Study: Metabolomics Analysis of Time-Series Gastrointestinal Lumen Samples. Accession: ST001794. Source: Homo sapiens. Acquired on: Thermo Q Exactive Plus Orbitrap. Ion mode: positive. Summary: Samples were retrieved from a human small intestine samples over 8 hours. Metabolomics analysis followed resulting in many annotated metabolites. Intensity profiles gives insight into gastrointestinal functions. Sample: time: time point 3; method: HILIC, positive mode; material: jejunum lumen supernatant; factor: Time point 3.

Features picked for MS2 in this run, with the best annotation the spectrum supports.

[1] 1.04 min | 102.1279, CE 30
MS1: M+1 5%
    58.066=5 C3H8N+ (C3H8 lost)
    60.081=39 C3H10N+ (C3H6 lost)
    72.081=1
    74.097=10 C4H12N+ (C2H4 lost)
    102.128=100 precursor
What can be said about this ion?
The ion is C6H16N+.

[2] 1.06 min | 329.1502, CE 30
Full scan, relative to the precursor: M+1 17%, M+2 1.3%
    115.039=19 C5H7O3+
    160.076=5 C10H10NO+
    161.071=4 C9H9N2O+
    162.091=8 C10H12NO+
    172.076=5 C11H10NO+
    186.092=5 C12H12NO+
    187.086=2
    210.092=2 C14H12NO+
    213.100=7 C10H15NO4+•
    215.119=26 C13H15N2O+
    227.118=11 C14H15N2O+
    228.126=3
    237.102=2
    241.098=2
    241.133=6 C15H17N2O+ (C3H4O3 lost)
    251.119=4 C16H15N2O+ (C2H6O3 lost)
    252.102=5 C16H14NO2+ (C2H7NO2 lost)
    255.113=22 C15H15N2O2+ (C3H6O2 lost)
    269.129=54 C16H17N2O2+ (C2H4O2 lost)
    283.144=5 C17H19N2O2+ (CH2O2 lost)
    284.127=3
    286.133=5
    287.140=20 C16H19N2O3+ (C2H2O lost)
    297.122=17
    301.154=7
    304.172=2
    311.139=8 C18H19N2O3+ (H2O lost)
    329.150=100 precursor
Identity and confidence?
The ion is C18H21N2O4+.

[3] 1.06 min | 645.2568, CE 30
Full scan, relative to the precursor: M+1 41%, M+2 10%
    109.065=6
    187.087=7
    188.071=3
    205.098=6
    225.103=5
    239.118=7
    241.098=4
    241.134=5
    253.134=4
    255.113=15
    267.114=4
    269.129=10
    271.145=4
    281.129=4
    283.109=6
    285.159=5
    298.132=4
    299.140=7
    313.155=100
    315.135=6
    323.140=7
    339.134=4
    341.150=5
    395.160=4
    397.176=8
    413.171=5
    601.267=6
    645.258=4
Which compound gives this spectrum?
No confident match or formula.

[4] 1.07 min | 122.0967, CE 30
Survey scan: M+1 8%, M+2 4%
    79.054=1 C6H7+ (C2H5N lost)
    81.070=1 C6H9+ (C2H3N lost)
    107.073=1 C7H9N+•
    122.097=100 precursor
What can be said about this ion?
The ion is C8H12N+.

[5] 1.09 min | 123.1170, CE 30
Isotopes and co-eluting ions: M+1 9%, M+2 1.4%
    57.070=8 C4H9+ (C5H6 lost)
    67.054=12 C5H7+ (C4H8 lost)
    79.054=6 C6H7+ (C3H8 lost)
    81.070=100 C6H9+ (C3H6 lost)
    95.086=16 C7H11+ (C2H4 lost)
    123.116=61 precursor
What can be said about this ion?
The ion is C9H15+.

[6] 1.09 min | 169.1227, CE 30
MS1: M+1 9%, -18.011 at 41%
    57.070=3
    67.054=4
    81.070=18 C6H9+ (C4H8O2 lost)
    93.070=29 C7H9+ (C3H8O2 lost)
    95.049=4 C6H7O+ (C4H10O lost)
    95.085=5 C7H11+ (C3H6O2 lost)
    107.086=100 C8H11+ (C2H6O2 lost)
    109.065=7 C7H9O+ (C3H8O lost)
    109.101=17 C8H13+ (C2H4O2 lost)
    111.080=6 C7H11O+ (C3H6O lost)
    123.081=4
    123.117=87 C9H15+ (CH2O2 lost)
    133.102=11 C10H13+ (2 H2O lost)
    151.112=11 C10H15O+ (H2O lost)
    169.123=3 precursor
Annotation?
The ion is C10H17O2+. May be an in-source fragment.

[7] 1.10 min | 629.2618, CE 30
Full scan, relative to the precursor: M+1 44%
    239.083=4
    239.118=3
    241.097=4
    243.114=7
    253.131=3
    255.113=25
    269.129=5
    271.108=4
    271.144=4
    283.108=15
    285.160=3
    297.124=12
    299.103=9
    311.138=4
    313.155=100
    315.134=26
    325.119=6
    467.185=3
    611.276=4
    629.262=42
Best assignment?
Unassigned.

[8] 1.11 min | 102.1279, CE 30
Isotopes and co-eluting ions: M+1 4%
    58.065=4 C3H8N+ (C3H8 lost)
    60.081=38 C3H10N+ (C3H6 lost)
    72.081=1
    74.060=1
    74.097=12 C4H12N+ (C2H4 lost)
    102.128=100 precursor
Best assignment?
The ion is C6H16N+.

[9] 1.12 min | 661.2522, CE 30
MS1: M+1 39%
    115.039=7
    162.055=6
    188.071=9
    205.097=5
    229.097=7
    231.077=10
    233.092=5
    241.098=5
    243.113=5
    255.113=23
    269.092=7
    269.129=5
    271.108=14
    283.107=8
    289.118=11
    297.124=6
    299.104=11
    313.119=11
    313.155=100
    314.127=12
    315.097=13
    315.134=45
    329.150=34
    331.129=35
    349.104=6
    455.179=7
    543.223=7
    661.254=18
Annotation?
Not annotated.

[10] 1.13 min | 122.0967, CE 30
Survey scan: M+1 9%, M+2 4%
    79.054=1 C6H7+ (C2H5N lost)
    81.070=1 C6H9+ (C2H3N lost)
    107.073=1 C7H9N+•
    122.097=100 precursor
Annotation?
The ion is C8H12N+.

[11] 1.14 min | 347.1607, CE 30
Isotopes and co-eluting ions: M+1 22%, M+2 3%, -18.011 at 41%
    81.070=19 C6H9+
    85.029=16 C4H5O2+
    87.044=14 C4H7O2+
    99.081=19 C6H11O+
    115.039=71 C5H7O3+
    136.076=18 C8H10NO+
    138.056=16 C7H8NO2+
    162.091=13 C10H12NO+
    174.092=53 C11H12NO+
    186.091=13 C12H12NO+
    188.071=30 C11H10NO2+
    190.087=31 C11H12NO2+
    191.082=45 C10H11N2O2+
    191.119=13 C11H15N2O+
    212.092=21 C10H14NO4+
    215.118=37 C13H15N2O+
    216.102=50 C13H14NO2+
    231.113=32 C13H15N2O2+
    233.093=21 C12H13N2O3+
    233.130=20 C13H17N2O2+
    243.113=18 C14H15N2O2+
    269.129=32 C16H17N2O2+ (C2H6O3 lost)
    287.140=19 C16H19N2O3+ (C2H4O2 lost)
    297.123=20 C17H17N2O3+ (CH6O2 lost)
    301.155=18 C17H21N2O3+ (CH2O2 lost)
    305.150=16 C16H21N2O4+ (C2H2O lost)
    329.151=100 C18H21N2O4+ (H2O lost)
    347.162=86 precursor
Best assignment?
Best ion formula, uncertain: C18H23N2O5+.

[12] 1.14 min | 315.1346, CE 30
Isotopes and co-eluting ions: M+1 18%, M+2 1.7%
    85.065=1 C5H9O+
    122.060=1
    136.076=2 C8H10NO+
    148.076=2 C9H10NO+
    150.091=1 C9H12NO+
    161.071=3 C9H9N2O+
    174.092=1 C11H12NO+
    178.087=1
    190.086=1 C11H12NO2+
    191.082=2 C10H11N2O2+
    210.092=1
    215.119=2 C13H15N2O+
    227.119=4 C14H15N2O+ (C3H4O3 lost)
    231.114=1 C13H15N2O2+ (C4H4O2 lost)
    240.090=1
    241.097=2 C14H13N2O2+ (C3H6O2 lost)
    243.114=12 C14H15N2O2+ (C3H4O2 lost)
    255.113=31 C15H15N2O2+ (C2H4O2 lost)
    269.129=4 C16H17N2O2+ (CH2O2 lost)
    270.113=2 C16H16NO3+ (CH3NO lost)
    273.125=1
    283.109=5 C16H15N2O3+ (CH4O lost)
    287.140=7 C16H19N2O3+ (CO lost)
    297.124=3 C17H17N2O3+ (H2O lost)
    298.107=1
    300.111=2
    315.135=100 precursor
Best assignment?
The ion is C17H19N2O4+.

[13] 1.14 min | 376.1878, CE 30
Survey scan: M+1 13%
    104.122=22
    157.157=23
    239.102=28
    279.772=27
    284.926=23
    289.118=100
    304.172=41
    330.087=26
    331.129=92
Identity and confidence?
No confident match or formula.

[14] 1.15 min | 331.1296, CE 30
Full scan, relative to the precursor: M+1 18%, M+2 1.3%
    126.055=4 C6H8NO2+
    187.087=10 C11H11N2O+
    188.071=10 C11H10NO2+
    189.103=6 C11H13N2O+
    199.087=5 C12H11N2O+
    213.102=5 C13H13N2O+
    216.089=7
    217.098=28 C12H13N2O2+
    225.103=6 C14H13N2O+
    227.118=6 C14H15N2O+
    229.098=28 C13H13N2O2+
    230.106=6
    231.113=8 C13H15N2O2+
    243.114=16 C14H15N2O2+ (C3H4O3 lost)
    253.098=12 C15H13N2O2+ (C2H6O3 lost)
    271.108=80 C15H15N2O3+ (C2H4O2 lost)
    286.132=4
    289.119=100 C15H17N2O4+ (C2H2O lost)
    296.116=4
    299.103=31 C16H15N2O4+ (CH4O lost)
    314.126=26 C17H18N2O4+•
    331.129=56 precursor
Best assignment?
Best ion formula, uncertain: C17H19N2O5+.

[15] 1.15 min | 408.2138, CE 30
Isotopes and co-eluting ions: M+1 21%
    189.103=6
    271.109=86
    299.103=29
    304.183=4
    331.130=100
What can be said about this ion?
No annotation.

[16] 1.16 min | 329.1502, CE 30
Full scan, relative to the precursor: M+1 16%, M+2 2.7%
    201.128=2
    215.118=2
    241.098=2
    241.134=2
    255.113=3 C15H15N2O2+ (C3H6O2 lost)
    269.094=3
    269.129=36 C16H17N2O2+ (C2H4O2 lost)
    297.124=56 C17H17N2O3+ (CH4O lost)
    301.155=5 C17H21N2O3+ (CO lost)
    329.150=100 precursor
Which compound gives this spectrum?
The ion is C18H21N2O4+.

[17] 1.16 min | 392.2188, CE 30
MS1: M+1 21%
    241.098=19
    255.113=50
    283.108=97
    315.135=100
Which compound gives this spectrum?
No annotation.

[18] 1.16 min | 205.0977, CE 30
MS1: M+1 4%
    136.076=57 C8H10NO+ (C3H3NO lost)
    146.060=3
    149.023=2
    160.076=10 C10H10NO+ (CH3NO lost)
    162.079=67 C9H10N2O+•
    163.087=25 C9H11N2O+ (C2H2O lost)
    177.103=34 C10H13N2O+ (CO lost)
    187.087=27 C11H11N2O+ (H2O lost)
    188.071=48 C11H10NO2+ (NH3 lost)
    205.098=100 precursor
Annotation?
The ion is C11H13N2O2+.

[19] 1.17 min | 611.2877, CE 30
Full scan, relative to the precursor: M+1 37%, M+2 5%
    67.918=3
    237.104=2
    279.113=3
    285.125=3
    311.140=77 C18H19N2O3+
    313.155=9 C18H21N2O3+
    537.250=3
    611.288=100 precursor
Identity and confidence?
Ion C35H39N4O6+, likely [M+H]+ of C35H38N4O6; structure open.
Chance of each structure for C35H38N4O6 [M+H]+: C=CC1=C(C)C(C=c2[nH]c(=Cc3[nH]c(C=C4NC(=O)C(C)=C4C=C)c(C)c3CCC(=O)OC)c(CCC(=O)OC)c2C)=NC1=O: 0.30; C=CC1=C(C)C(C=C2NC(=O)C(CCC(=O)OC)=C2C)=NC1=Cc1[nH]c(C=C2NC(=O)C(CCC(=O)OC)=C2C)c(C=C)c1C: 0.04; C=CC1=C(C)C(=O)NC1=Cc1[nH]c(C=c2[nH]c(=CC3=NC(=O)C(C)=C3C=C)c(C)c2CCC(=O)OC)c(CCC(=O)OC)c1C: 0.03; other: 0.63

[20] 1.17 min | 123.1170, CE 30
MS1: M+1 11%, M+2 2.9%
    57.070=8 C4H9+ (C5H6 lost)
    67.054=10 C5H7+ (C4H8 lost)
    79.054=3
    81.070=100 C6H9+ (C3H6 lost)
    95.086=17 C7H11+ (C2H4 lost)
    123.116=67 precursor
What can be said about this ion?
The ion is C9H15+.

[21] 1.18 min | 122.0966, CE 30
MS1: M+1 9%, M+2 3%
    79.054=1 C6H7+ (C2H5N lost)
    81.070=1 C6H9+ (C2H3N lost)
    106.065=1 C7H8N+ (CH4 lost)
    107.073=1 C7H9N+•
    122.097=100 precursor
Identity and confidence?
The ion is C8H12N+.

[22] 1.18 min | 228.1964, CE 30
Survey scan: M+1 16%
    55.055=21 C4H7+
    67.055=21 C5H7+
    69.070=19 C5H9+
    81.070=36 C6H9+
    83.086=39 C6H11+
    85.065=6 C5H9O+
    93.070=6 C7H9+
    95.086=100 C7H11+
    97.065=5 C6H9O+
    97.101=29 C7H13+
    107.086=5 C8H11+
    109.102=65 C8H13+
    111.081=6 C7H11O+
    111.117=5 C8H15+
    119.086=12 C9H11+
    123.081=5 C8H11O+
    123.117=7 C9H15+
    133.102=21 C10H13+ (C3H13NO2 lost)
    137.097=5
    141.001=16
    147.117=13 C11H15+ (C2H11NO2 lost)
    149.133=5 C11H17+ (C2H9NO2 lost)
    151.149=16 C11H19+ (C2H7NO2 lost)
    175.149=68 C13H19+ (2 H2O + NH3 lost)
    193.159=40 C13H21O+ (H2O + NH3 lost)
    196.783=21
    211.171=13 C13H23O2+ (NH3 lost)
    228.196=21 precursor
Best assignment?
The ion is C13H26NO2+. Class: Fatty Acyls.
